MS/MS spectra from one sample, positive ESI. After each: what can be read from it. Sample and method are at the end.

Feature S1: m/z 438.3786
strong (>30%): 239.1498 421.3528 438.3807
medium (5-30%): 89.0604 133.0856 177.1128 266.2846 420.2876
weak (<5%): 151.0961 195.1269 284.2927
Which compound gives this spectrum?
Ion C23H52NO6+, likely [M+NH4]+ of C23H48O6; structure open. RT = 125 s.
Peaks: 438.3807 C23H52NO6+ (precursor); 421.3528 C23H49O6+ (NH3 lost); 239.1498 C10H23O6+
Candidates for C23H48O6 [M+NH4]+, with the chance of each: 20% 2-[2-[2-[2-(2-tridecoxyethoxy)ethoxy]ethoxy]ethoxy]ethanol, CCCCCCCCCCCCCOCCOCCOCCOCCOCCO; 8% CCCCCCCCCCCC(C)OCCOCCOCCOCCOCCO (in silico); 3% CC(C)CC(C)CCCC(C)CCOCCOCCOCCOCCOCCO; 69% other

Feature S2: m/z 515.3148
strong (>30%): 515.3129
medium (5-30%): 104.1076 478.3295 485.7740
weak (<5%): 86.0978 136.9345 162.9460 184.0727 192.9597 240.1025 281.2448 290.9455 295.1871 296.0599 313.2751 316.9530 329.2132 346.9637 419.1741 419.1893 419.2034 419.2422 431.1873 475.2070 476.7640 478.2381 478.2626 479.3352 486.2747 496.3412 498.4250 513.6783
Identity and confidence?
Unassigned. RT = 101 s

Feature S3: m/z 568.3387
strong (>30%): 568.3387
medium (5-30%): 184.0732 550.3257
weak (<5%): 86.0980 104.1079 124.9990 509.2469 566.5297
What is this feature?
Level 3: LPC 22:6 | C30H50NO7P | [M+H]+. Double-bond position and branching are not determined. RT = 74 s.
Peaks: 568.3387 C30H51NO7P+ (precursor); 550.3257 C30H49NO6P+ (H2O lost); 184.0732 C5H15NO4P+; 104.1079 C5H14NO+

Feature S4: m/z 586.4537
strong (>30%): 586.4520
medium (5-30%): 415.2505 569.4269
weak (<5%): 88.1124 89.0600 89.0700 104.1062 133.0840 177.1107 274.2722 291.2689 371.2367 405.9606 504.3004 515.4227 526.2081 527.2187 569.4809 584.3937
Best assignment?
Ion C29H64NO10+, likely [M+NH4]+ of C29H60O10; structure open. RT = 77 s.
Peaks: 586.4520 C29H64NO10+ (precursor); 569.4269 C29H61O10+ (NH3 lost); 415.2505 C18H39O10+; 291.2689 C20H35O+; 274.2722 C16H36NO2+; 177.1107 C8H17O4+; 89.0600 C4H9O2+
Candidates for C29H60O10 [M+NH4]+, with the chance of each: 24% CCCCCCCCCCCOCCOCCOCCOCCOCCOCCOCCOCCOCCO; 5% CCCCCCCCCC(C)OCCOCCOCCOCCOCCOCCOCCOCCOCCO (in silico); 71% other

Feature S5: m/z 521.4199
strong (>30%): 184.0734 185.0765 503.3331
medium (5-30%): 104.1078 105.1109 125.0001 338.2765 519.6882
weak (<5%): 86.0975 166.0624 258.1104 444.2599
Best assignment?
No annotation. RT = 88 s

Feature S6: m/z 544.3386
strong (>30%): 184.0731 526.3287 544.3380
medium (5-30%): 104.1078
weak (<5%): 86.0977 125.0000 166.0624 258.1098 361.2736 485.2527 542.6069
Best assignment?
Lipid: LPC 20:4 (C28H50NO7P, [M+H]+). RT = 83 s.
Peaks: 544.3380 C28H51NO7P+ (precursor); 526.3287 C28H49NO6P+ (H2O lost); 258.1098 C8H21NO6P+; 184.0731 C5H15NO4P+; 125.0000 C2H6O4P+; 104.1078 C5H14NO+

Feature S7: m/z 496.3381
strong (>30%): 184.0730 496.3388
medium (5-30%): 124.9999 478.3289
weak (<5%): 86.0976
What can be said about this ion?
Ion formula C24H51NO7P+; adduct and structure open. RT = 88 s.
Peaks: 496.3388 C24H51NO7P+ (precursor); 478.3289 C24H49NO6P+ (H2O lost); 184.0730 C5H15NO4P+; 124.9999 C2H6O4P+

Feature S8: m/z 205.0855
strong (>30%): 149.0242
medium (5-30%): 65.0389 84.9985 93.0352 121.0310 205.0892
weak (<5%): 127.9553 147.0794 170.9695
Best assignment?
Ion formula C12H13O3+; adduct and structure open. RT = 123 s.
Peaks: 149.0242 C8H5O3+ (C4H8 lost); 65.0389 C5H5+

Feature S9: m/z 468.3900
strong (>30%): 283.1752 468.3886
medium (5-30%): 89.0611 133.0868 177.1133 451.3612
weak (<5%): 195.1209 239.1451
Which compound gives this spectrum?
Ion C24H54NO7+, likely [M+NH4]+ of C24H50O7; structure open. RT = 100 s.
Peaks: 468.3886 C24H54NO7+ (precursor); 451.3612 C24H51O7+ (NH3 lost); 283.1752 C12H27O7+
Candidates for C24H50O7 [M+NH4]+, with the chance of each: 45% Hexaethylene glycol monododecyl ether, CCCCCCCCCCCCOCCOCCOCCOCCOCCOCCO; 4% CCCCCCCCCCC(C)OCCOCCOCCOCCOCCOCCO (in silico); 3% CCCCCCCC(CCCC)OCCOCCOCCOCCOCCOCCO; 48% other

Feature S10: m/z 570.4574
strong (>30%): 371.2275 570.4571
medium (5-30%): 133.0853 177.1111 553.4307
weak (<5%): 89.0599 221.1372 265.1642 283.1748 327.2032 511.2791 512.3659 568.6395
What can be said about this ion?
Ion C29H64NO9+, likely [M+NH4]+ of C29H60O9; structure open. RT = 118 s.
Peaks: 570.4571 C29H64NO9+ (precursor); 553.4307 C29H61O9+ (NH3 lost); 371.2275 C16H35O9+; 327.2032 C14H31O8+; 177.1111 C8H17O4+; 133.0853 C6H13O3+; 89.0599 C4H9O2+
Candidates for C29H60O9 [M+NH4]+, with the chance of each: 23% CCCCCCCCCCCC(C)OCCOCCOCCOCCOCCOCCOCCOCCO; 6% CCCCCCCCCCCCCOCCOCCOCCOCCOCCOCCOCCOCCO; 3% CCCCCCC(CCCCCC)OCCOCCOCCOCCOCCOCCOCCOCCO (in silico); 68% other

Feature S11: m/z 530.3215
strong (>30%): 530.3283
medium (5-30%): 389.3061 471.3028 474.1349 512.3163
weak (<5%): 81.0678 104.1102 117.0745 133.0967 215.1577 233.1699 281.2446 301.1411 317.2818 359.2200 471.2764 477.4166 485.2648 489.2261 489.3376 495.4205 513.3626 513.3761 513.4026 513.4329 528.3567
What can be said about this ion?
Level 3: LPE 22:4 | C27H48NO7P | [M+H]+. Double-bond position and branching are not determined. RT = 121 s.
Peaks: 530.3283 C27H49NO7P+ (precursor); 512.3163 C27H47NO6P+ (H2O lost); 485.2648 C25H42O7P+ (C2H7N lost); 389.3061 C25H41O3+; 359.2200 C15H36O7P+; 317.2818 C22H37O+; 301.1411 C11H26O7P+

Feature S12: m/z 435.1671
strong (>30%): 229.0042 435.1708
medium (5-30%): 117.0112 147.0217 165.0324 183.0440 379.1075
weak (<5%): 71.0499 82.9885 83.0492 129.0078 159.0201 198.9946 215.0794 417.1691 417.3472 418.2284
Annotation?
Ion C19H33O7P2+, likely [M+H]+ of C19H32O7P2; structure open. RT = 120 s.
Peaks: 435.1708 C19H33O7P2+ (precursor); 379.1075 C15H25O7P2+ (C4H8 lost); 183.0440 C12H7O2+; 159.0201 C6H8O3P+; 82.9885 H4O3P+
Candidates for C19H32O7P2 [M+H]+, with the chance of each: 20% CC(C)(C)c1ccc(OP2OCC(CO)(COP(O)O)CO2)c(C(C)(C)C)c1 (in silico); 80% other

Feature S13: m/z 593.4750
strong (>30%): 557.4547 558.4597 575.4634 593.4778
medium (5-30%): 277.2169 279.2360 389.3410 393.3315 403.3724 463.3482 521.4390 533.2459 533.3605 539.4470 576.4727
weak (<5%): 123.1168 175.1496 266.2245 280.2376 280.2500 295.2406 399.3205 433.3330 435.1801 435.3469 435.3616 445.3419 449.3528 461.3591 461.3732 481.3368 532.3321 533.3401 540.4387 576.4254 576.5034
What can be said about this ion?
Ion formula C36H65O6+; adduct and structure open. RT = 111 s.
Peaks: 593.4778 C36H65O6+ (precursor); 576.4727 C36H64O5+•; 575.4634 C36H63O5+ (H2O lost); 558.4597 C36H62O4+•; 557.4547 C36H61O4+ (2 H2O lost); 539.4470 C36H59O3+ (3 H2O lost); 435.3469 C27H47O4+; 433.3330 C27H45O4+; 389.3410 C26H45O2+; 277.2169 C18H29O2+; 123.1168 C9H15+

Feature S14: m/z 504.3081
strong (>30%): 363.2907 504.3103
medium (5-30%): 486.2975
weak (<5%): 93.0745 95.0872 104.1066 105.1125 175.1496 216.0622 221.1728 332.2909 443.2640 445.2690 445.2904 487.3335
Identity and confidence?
LPE 20:3, C25H46NO7P, [M+H]+; lysophosphatidylethanolamine by its class-specific fragments. Double-bond position and branching are not determined. RT = 100 s.
Peaks: 504.3103 C25H47NO7P+ (precursor); 486.2975 C25H45NO6P+ (H2O lost); 445.2690 C23H42O6P+ (C2H5NO lost); 363.2907 C23H39O3+

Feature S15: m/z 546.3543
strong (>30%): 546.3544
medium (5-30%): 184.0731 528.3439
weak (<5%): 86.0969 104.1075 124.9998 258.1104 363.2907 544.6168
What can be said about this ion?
Level 3: LPC 20:3 | C28H52NO7P | [M+H]+. Double-bond position and branching are not determined. RT = 93 s.
Peaks: 546.3544 C28H53NO7P+ (precursor); 528.3439 C28H51NO6P+ (H2O lost); 184.0731 C5H15NO4P+; 124.9998 C2H6O4P+; 104.1075 C5H14NO+

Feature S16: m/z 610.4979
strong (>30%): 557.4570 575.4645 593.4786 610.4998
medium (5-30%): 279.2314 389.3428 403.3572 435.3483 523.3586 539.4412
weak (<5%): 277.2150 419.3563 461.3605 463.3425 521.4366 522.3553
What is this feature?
Ion C36H68NO6+, likely [M+NH4]+ of C36H64O6; structure open. RT = 118 s.
Peaks: 610.4998 C36H68NO6+ (precursor); 593.4786 C36H65O6+ (NH3 lost); 575.4645 C36H63O5+ (H2O + NH3 lost); 557.4570 C36H61O4+ (2 H2O + NH3 lost); 435.3483 C27H47O4+; 403.3572 C27H47O2+; 389.3428 C26H45O2+; 279.2314 C18H31O2+

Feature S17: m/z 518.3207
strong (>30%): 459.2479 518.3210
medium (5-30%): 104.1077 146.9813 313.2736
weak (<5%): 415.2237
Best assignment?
Lipid LPC 16:0 (C24H50NO7P, [M+Na]+), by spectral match. Branching and the place of the chain on the backbone are not determined. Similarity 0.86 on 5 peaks. RT = 98 s.
Peaks: 518.3210 C24H50NNaO7P+ (precursor); 459.2479 C21H41NaO7P+ (C3H9N lost); 313.2736 C19H37O3+; 146.9813 C2H5NaO4P+; 104.1077 C5H14NO+

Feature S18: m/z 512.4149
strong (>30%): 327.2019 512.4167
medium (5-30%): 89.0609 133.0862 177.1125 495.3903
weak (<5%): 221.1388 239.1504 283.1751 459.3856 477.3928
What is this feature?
Ion C26H58NO8+, likely [M+NH4]+ of C26H54O8; structure open. RT = 100 s.
Peaks: 512.4167 C26H58NO8+ (precursor); 495.3903 C26H55O8+ (NH3 lost); 327.2019 C14H31O8+; 283.1751 C12H27O7+; 177.1125 C8H17O4+; 133.0862 C6H13O3+
Candidates for C26H54O8 [M+NH4]+, with the chance of each: 18% Dodecylheptaglycol, CCCCCCCCCCCCOCCOCCOCCOCCOCCOCCOCCO; 7% CCCCCCCCCCC(C)OCCOCCOCCOCCOCCOCCOCCO (in silico); 6% CCCCCCCC(CCCC)OCCOCCOCCOCCOCCOCCOCCO; 69% other

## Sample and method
Sample: run type: standard; method: QTOF positive mode; material: pooled human plasma standard
Title: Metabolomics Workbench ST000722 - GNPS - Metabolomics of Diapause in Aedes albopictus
